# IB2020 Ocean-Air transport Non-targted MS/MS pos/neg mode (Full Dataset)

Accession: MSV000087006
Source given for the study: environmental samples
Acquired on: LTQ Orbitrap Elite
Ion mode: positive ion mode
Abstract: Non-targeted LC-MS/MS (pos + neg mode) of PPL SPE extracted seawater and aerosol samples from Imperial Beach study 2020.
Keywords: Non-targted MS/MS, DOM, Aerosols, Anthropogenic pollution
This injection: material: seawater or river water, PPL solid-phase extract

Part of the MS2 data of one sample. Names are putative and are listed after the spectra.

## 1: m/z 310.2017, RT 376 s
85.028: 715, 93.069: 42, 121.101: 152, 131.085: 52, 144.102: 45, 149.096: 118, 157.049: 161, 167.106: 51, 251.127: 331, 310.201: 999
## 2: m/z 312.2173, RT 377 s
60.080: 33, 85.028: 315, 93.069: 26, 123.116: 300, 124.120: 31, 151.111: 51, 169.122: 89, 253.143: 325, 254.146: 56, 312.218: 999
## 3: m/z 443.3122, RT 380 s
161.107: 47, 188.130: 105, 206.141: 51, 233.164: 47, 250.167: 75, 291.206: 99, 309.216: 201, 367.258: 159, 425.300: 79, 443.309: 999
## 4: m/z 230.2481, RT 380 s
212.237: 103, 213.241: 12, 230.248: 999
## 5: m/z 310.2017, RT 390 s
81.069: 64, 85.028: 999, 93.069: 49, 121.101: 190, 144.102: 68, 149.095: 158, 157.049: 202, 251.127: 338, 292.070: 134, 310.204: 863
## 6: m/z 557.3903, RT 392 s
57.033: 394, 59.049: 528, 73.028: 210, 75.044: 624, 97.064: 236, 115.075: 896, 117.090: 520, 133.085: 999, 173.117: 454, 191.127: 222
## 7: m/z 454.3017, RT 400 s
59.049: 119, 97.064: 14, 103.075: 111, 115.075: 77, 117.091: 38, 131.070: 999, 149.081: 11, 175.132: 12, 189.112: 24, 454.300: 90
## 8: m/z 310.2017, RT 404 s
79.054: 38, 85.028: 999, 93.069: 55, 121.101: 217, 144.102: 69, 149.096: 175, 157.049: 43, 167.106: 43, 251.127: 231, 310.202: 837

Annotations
1 (310.2017): acylcarnitine; CAR 10:3; C17H27NO4; [M+H]+.
2 (312.2173): Assigned ions: 253.143 C14H21O4+, 123.116 C9H15+, 85.028 C4H5O2+. Fragments are those of a acylcarnitine. Mass fits CAR 10:2, C17H29NO4, as [M+H]+.
3 (443.3122): Best formula C23H42N2O6 as [M+H]+; not identified further.
4 (230.2481): C14H32NO+; most likely C14H31NO as [M+H]+. No structure assigned.
5 (310.2017): [M+H]+ of CAR 10:3, C17H27NO4 (rule-based lipid annotation).
6 (557.3903): Main product ions: 133.085 C6H13O3+, 115.075 C6H11O2+, 75.044 C3H7O2+, 59.049 C3H7O+. C27H57O11+; most likely C27H56O11 as [M+H]+. No structure assigned.
7 (454.3017): Tentative composition C21H44NO9+.
8 (310.2017): Level 3: CAR 10:3 | C17H27NO4 | [M+H]+.
